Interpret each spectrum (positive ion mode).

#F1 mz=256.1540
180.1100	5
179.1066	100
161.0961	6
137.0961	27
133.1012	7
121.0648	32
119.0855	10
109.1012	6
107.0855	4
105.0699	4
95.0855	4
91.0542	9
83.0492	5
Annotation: Likely formula C13H18O4 ([M+NH4]+, ion C13H22NO4+). Estimated probability 0.99. tR 2.9 min.
Peak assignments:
- 83.0492 = C5H7O+
- 91.0542 = C7H7+
- 95.0855 = C7H11+
- 107.0855 = C8H11+
- 109.1012 = C8H13+
- 119.0855 = C9H11+
- 121.0648 = C8H9O+
- 133.1012 = C10H13+
- 137.0961 = C9H13O+
- 161.0961 = C11H13O+ loss of C2H9NO3
- 179.1066 = C11H15O2+ loss of C2H7NO2

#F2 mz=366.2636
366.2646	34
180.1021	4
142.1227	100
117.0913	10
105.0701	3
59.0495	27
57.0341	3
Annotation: Best ion formula, uncertain: C21H36NO4+. Estimated probability 0.86. tR 2.8 min.
Peak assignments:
- 59.0495 = C3H7O+
- 117.0913 = C6H13O2+
- 142.1227 = C8H16NO+
- 366.2646 = C21H36NO4+ precursor

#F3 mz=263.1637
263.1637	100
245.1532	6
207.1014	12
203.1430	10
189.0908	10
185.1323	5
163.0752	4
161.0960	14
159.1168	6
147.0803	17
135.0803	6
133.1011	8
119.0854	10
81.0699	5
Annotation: The ion is C16H23O3+. Estimated probability 1.00. tR 3.1 min.
Peak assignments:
- 81.0699 = C6H9+
- 119.0854 = C9H11+
- 133.1011 = C10H13+
- 135.0803 = C9H11O+
- 147.0803 = C10H11O+
- 159.1168 = C12H15+
- 161.0960 = C11H13O+
- 163.0752 = C10H11O2+
- 185.1323 = C14H17+ loss of C2H6O3
- 189.0908 = C12H13O2+ loss of C4H10O
- 203.1430 = C14H19O+ loss of C2H4O2
- 207.1014 = C12H15O3+ loss of C4H8
- 245.1532 = C16H21O2+ loss of H2O
- 263.1637 = C16H23O3+ precursor

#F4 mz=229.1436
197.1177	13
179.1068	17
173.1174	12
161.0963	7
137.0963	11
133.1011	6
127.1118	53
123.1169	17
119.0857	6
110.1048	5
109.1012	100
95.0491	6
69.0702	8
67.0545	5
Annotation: Likely formula C12H20O4 ([M+H]+, ion C12H21O4+). Class: Keto acids and derivatives. Estimated probability 0.99. tR 2.8 min.
Peak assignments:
- 67.0545 = C5H7+
- 69.0702 = C5H9+
- 95.0491 = C6H7O+
- 109.1012 = C8H13+
- 119.0857 = C9H11+
- 123.1169 = C9H15+
- 127.1118 = C8H15O+
- 133.1011 = C10H13+ loss of C2H8O4
- 137.0963 = C9H13O+ loss of C3H8O3
- 161.0963 = C11H13O+ loss of CH8O3
- 173.1174 = C9H17O3+ loss of C3H4O
- 179.1068 = C11H15O2+ loss of CH6O2
- 197.1177 = C11H17O3+ loss of CH4O

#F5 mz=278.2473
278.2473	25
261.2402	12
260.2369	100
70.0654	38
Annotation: Likely formula C18H31NO ([M+H]+, ion C18H32NO+). Estimated probability 0.95. tR 3.0 min.
Ranked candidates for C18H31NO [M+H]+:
- Lepadin B, CCCCC=CC=CC1CCCC2NC(C)C(O)CC12 (21%)
- CC(C=C1CN2CCCC2C(C)(O)C1)C1CCCCC1 (7%)
- CCC=CC1C=CC2CCCC2C1CCC(O)C(C)N (7%)
- something else (65%)
Peak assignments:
- 70.0654 = C4H8N+
- 260.2369 = C18H30N+ loss of H2O
- 278.2473 = C18H32NO+ precursor

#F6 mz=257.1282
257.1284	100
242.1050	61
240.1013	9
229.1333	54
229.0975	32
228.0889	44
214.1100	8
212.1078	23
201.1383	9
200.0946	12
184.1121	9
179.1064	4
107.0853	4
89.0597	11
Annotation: The ion is C15H17N2O2+. Estimated probability 1.00. tR 3.0 min.
Peak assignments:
- 107.0853 = C8H11+
- 179.1064 = C11H15O2+ loss of C4H2N2
- 184.1121 = C13H14N+ loss of C2H3NO2
- 200.0946 = C12H12N2O+•
- 201.1383 = C13H17N2+ loss of C2O2
- 212.1078 = C14H14NO+ loss of CH3NO
- 214.1100 = C13H14N2O+•
- 228.0889 = C13H12N2O2+•
- 229.0975 = C13H13N2O2+ loss of C2H4
- 229.1333 = C14H17N2O+ loss of CO
- 240.1013 = C15H14NO2+ loss of NH3
- 242.1050 = C14H14N2O2+•
- 257.1284 = C15H17N2O2+ precursor

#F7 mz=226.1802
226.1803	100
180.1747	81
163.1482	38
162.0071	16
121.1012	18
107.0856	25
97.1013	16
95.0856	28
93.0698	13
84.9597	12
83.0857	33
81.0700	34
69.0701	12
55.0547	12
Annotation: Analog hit: FA 13:1;O2 | [M+H-H2O]+ | delta -0.9840 | +HN -O. That gives C13H24NO2+. Probably O replaced by NH (such as acid to amide); the site is not known. The link is tentative. tR 3.0 min.
Peak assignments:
- 55.0547 = C4H7+
- 69.0701 = C5H9+
- 81.0700 = C6H9+
- 83.0857 = C6H11+
- 93.0698 = C7H9+
- 95.0856 = C7H11+
- 97.1013 = C7H13+
- 107.0856 = C8H11+
- 121.1012 = C9H13+
- 163.1482 = C12H19+ loss of CH5NO2
- 180.1747 = C12H22N+ loss of CH2O2
- 226.1803 = C13H24NO2+ precursor

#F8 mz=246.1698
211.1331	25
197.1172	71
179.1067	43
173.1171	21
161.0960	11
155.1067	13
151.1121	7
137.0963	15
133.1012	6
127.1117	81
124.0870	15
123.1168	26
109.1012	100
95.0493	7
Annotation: The ion is C12H24NO4+. Class: Keto acids and derivatives. Estimated probability 1.00. tR 2.8 min.
Peak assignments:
- 95.0493 = C6H7O+
- 109.1012 = C8H13+
- 123.1168 = C9H15+
- 127.1117 = C8H15O+
- 133.1012 = C10H13+
- 137.0963 = C9H13O+
- 151.1121 = C10H15O+ loss of C2H9NO3
- 155.1067 = C9H15O2+ loss of C3H9NO2
- 161.0960 = C11H13O+ loss of CH11NO3
- 173.1171 = C9H17O3+ loss of C3H7NO
- 179.1067 = C11H15O2+ loss of CH9NO2
- 197.1172 = C11H17O3+ loss of CH7NO
- 211.1331 = C12H19O3+ loss of H2O + NH3

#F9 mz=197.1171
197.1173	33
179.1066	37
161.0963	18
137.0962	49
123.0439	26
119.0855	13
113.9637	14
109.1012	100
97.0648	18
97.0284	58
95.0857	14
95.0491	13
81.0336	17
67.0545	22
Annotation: The ion is C11H17O3+. Estimated probability 1.00. tR 3.1 min.
Peak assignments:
- 67.0545 = C5H7+
- 81.0336 = C5H5O+
- 95.0491 = C6H7O+
- 95.0857 = C7H11+
- 97.0284 = C5H5O2+
- 97.0648 = C6H9O+
- 109.1012 = C8H13+ loss of C3H4O3
- 119.0855 = C9H11+ loss of C2H6O3
- 123.0439 = C7H7O2+ loss of C4H10O
- 137.0962 = C9H13O+ loss of C2H4O2
- 161.0963 = C11H13O+ loss of 2 H2O
- 179.1066 = C11H15O2+ loss of H2O
- 197.1173 = C11H17O3+ precursor

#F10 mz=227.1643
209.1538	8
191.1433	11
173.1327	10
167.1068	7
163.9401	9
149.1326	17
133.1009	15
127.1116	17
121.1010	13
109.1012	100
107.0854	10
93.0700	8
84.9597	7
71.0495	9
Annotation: The ion is C13H23O3+. Estimated probability 1.00. tR 2.8 min.
Peak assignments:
- 71.0495 = C4H7O+
- 93.0700 = C7H9+
- 107.0854 = C8H11+
- 109.1012 = C8H13+
- 121.1010 = C9H13+
- 127.1116 = C8H15O+
- 133.1009 = C10H13+ loss of C3H10O3
- 149.1326 = C11H17+ loss of C2H6O3
- 167.1068 = C10H15O2+ loss of C3H8O
- 173.1327 = C13H17+ loss of 3 H2O
- 191.1433 = C13H19O+ loss of 2 H2O
- 209.1538 = C13H21O2+ loss of H2O

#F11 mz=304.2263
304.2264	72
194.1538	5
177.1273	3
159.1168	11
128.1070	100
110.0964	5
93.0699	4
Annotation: The ion is C19H30NO2+. Estimated probability 0.94. tR 2.9 min.
Peak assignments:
- 93.0699 = C7H9+
- 110.0964 = C7H12N+
- 128.1070 = C7H14NO+
- 159.1168 = C12H15+
- 194.1538 = C12H20NO+
- 304.2264 = C19H30NO2+ precursor

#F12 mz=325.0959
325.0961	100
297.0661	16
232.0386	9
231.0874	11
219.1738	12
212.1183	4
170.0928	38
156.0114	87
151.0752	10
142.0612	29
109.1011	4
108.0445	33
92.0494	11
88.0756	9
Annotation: Likely formula C13H16N4O4S ([M+H]+, ion C13H17N4O4S+). Class: Benzene and substituted derivatives. Estimated probability 0.97. tR 2.9 min.
Ranked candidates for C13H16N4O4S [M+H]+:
- CCOc1nc(NS(=O)(=O)c2ccc(N)cc2)cc(OC)n1 (in silico) (9%)
- CCOc1cc(NS(=O)(=O)c2ccc(N)cc2)nc(OC)n1 (in silico) (5%)
- CCOc1cc(OC)nc(NS(=O)(=O)c2ccc(N)cc2)n1 (in silico) (3%)
- something else (83%)
Peak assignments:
- 88.0756 = C4H10NO+
- 92.0494 = C6H6N+
- 108.0445 = C6H6NO+
- 109.1011 = C8H13+
- 142.0612 = C5H8N3O2+
- 151.0752 = C9H11O2+
- 156.0114 = C6H6NO2S+
- 170.0928 = C7H12N3O2+
- 231.0874 = C11H11N4O2+ loss of C2H6O2S
- 232.0386 = C7H10N3O4S+ loss of C6H7N
- 297.0661 = C11H13N4O4S+ loss of C2H4
- 325.0961 = C13H17N4O4S+ precursor

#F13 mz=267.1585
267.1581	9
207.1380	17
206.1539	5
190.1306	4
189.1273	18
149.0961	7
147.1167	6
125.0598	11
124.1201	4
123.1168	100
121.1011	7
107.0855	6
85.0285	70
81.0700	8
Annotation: The ion is C15H23O4+. Estimated probability 1.00. tR 3.0 min.
Peak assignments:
- 81.0700 = C6H9+
- 85.0285 = C4H5O2+
- 107.0855 = C8H11+
- 121.1011 = C9H13+
- 123.1168 = C9H15+
- 125.0598 = C7H9O2+
- 147.1167 = C11H15+
- 149.0961 = C10H13O+
- 189.1273 = C13H17O+ loss of C2H6O3
- 207.1380 = C13H19O2+ loss of C2H4O2
- 267.1581 = C15H23O4+ precursor

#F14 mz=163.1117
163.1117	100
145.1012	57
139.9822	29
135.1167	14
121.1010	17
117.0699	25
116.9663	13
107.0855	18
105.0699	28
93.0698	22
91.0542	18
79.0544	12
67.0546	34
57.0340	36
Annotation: The ion is C11H15O+. Estimated probability 1.00. tR 2.7 min.
Peak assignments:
- 57.0340 = C3H5O+
- 67.0546 = C5H7+ loss of C6H8O
- 79.0544 = C6H7+ loss of C5H8O
- 91.0542 = C7H7+ loss of C4H8O
- 93.0698 = C7H9+ loss of C4H6O
- 105.0699 = C8H9+ loss of C3H6O
- 107.0855 = C8H11+ loss of C3H4O
- 117.0699 = C9H9+ loss of C2H6O
- 121.1010 = C9H13+ loss of C2H2O
- 135.1167 = C10H15+ loss of CO
- 145.1012 = C11H13+ loss of H2O
- 163.1117 = C11H15O+ precursor

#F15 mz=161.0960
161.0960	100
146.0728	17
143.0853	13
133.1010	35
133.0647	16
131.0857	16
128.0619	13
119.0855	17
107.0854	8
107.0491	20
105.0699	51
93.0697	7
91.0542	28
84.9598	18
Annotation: The ion is C11H13O+. Estimated probability 1.00. tR 2.9 min.
Peak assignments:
- 91.0542 = C7H7+ loss of C4H6O
- 93.0697 = C7H9+ loss of C4H4O
- 105.0699 = C8H9+ loss of C3H4O
- 107.0491 = C7H7O+ loss of C4H6
- 107.0854 = C8H11+ loss of C3H2O
- 119.0855 = C9H11+ loss of C2H2O
- 128.0619 = C10H8+•
- 131.0857 = C10H11+ loss of CH2O
- 133.0647 = C9H9O+ loss of C2H4
- 133.1010 = C10H13+ loss of CO
- 143.0853 = C11H11+ loss of H2O
- 146.0728 = C10H10O+•
- 161.0960 = C11H13O+ precursor

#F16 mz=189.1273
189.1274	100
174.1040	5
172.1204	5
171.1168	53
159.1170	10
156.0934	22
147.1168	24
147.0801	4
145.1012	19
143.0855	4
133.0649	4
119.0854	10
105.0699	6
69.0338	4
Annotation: The ion is C13H17O+. Estimated probability 1.00. Possibly an in-source product of F13. tR 3.0 min.
Peak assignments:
- 69.0338 = C4H5O+
- 105.0699 = C8H9+ loss of C5H8O
- 119.0854 = C9H11+ loss of C4H6O
- 133.0649 = C9H9O+ loss of C4H8
- 143.0855 = C11H11+ loss of C2H6O
- 145.1012 = C11H13+ loss of C2H4O
- 147.0801 = C10H11O+ loss of C3H6
- 147.1168 = C11H15+ loss of C2H2O
- 156.0934 = C12H12+•
- 159.1170 = C12H15+ loss of CH2O
- 171.1168 = C13H15+ loss of H2O
- 174.1040 = C12H14O+•
- 189.1274 = C13H17O+ precursor

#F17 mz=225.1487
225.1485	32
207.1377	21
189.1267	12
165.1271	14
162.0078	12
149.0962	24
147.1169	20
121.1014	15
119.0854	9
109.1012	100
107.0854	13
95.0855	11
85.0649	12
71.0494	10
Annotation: Likely formula C13H20O3 ([M+H]+, ion C13H21O3+). Estimated probability 0.88. tR 3.0 min.
Peak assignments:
- 71.0494 = C4H7O+
- 85.0649 = C5H9O+
- 95.0855 = C7H11+
- 107.0854 = C8H11+
- 109.1012 = C8H13+
- 119.0854 = C9H11+
- 121.1014 = C9H13+
- 147.1169 = C11H15+ loss of C2H6O3
- 149.0962 = C10H13O+ loss of C3H8O2
- 165.1271 = C11H17O+ loss of C2H4O2
- 189.1267 = C13H17O+ loss of 2 H2O
- 207.1377 = C13H19O2+ loss of H2O
- 225.1485 = C13H21O3+ precursor

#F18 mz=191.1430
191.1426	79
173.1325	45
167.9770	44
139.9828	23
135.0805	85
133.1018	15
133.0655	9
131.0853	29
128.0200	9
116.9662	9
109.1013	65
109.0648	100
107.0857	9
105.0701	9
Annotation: The ion is C13H19O+. Estimated probability 1.00. tR 2.7 min.
Peak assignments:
- 105.0701 = C8H9+ loss of C5H10O
- 107.0857 = C8H11+ loss of C5H8O
- 109.0648 = C7H9O+ loss of C6H10
- 109.1013 = C8H13+ loss of C5H6O
- 131.0853 = C10H11+ loss of C3H8O
- 133.0655 = C9H9O+ loss of C4H10
- 133.1018 = C10H13+ loss of C3H6O
- 135.0805 = C9H11O+ loss of C4H8
- 173.1325 = C13H17+ loss of H2O
- 191.1426 = C13H19O+ precursor

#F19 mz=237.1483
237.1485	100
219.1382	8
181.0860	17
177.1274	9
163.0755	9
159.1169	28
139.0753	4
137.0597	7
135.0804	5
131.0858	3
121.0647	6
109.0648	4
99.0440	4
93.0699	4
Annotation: The ion is C14H21O3+. Estimated probability 1.00. tR 2.7 min.
Peak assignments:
- 93.0699 = C7H9+
- 99.0440 = C5H7O2+
- 109.0648 = C7H9O+
- 121.0647 = C8H9O+
- 131.0858 = C10H11+
- 135.0804 = C9H11O+
- 137.0597 = C8H9O2+
- 139.0753 = C8H11O2+ loss of C6H10O
- 159.1169 = C12H15+ loss of C2H6O3
- 163.0755 = C10H11O2+ loss of C4H10O
- 177.1274 = C12H17O+ loss of C2H4O2
- 181.0860 = C10H13O3+ loss of C4H8
- 219.1382 = C14H19O2+ loss of H2O
- 237.1485 = C14H21O3+ precursor

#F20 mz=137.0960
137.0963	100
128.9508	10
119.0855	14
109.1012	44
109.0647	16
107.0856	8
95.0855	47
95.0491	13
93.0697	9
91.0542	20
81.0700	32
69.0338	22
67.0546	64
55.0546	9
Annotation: The ion is C9H13O+. Estimated probability 1.00. tR 2.9 min.
Peak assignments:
- 55.0546 = C4H7+ loss of C5H6O
- 67.0546 = C5H7+ loss of C4H6O
- 69.0338 = C4H5O+ loss of C5H8
- 81.0700 = C6H9+ loss of C3H4O
- 91.0542 = C7H7+ loss of C2H6O
- 93.0697 = C7H9+ loss of C2H4O
- 95.0491 = C6H7O+ loss of C3H6
- 95.0855 = C7H11+ loss of C2H2O
- 107.0856 = C8H11+ loss of CH2O
- 109.0647 = C7H9O+ loss of C2H4
- 109.1012 = C8H13+ loss of CO
- 119.0855 = C9H11+ loss of H2O
- 137.0963 = C9H13O+ precursor

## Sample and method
Source given for the study: environmental samples
Acquired on: Q Exactive
Preparation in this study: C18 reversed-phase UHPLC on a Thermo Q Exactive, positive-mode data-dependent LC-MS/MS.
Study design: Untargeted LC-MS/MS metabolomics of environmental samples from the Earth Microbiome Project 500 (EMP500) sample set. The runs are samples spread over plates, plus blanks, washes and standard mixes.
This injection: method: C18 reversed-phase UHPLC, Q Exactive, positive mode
Study: EMP 500 Metabolomics
Tags: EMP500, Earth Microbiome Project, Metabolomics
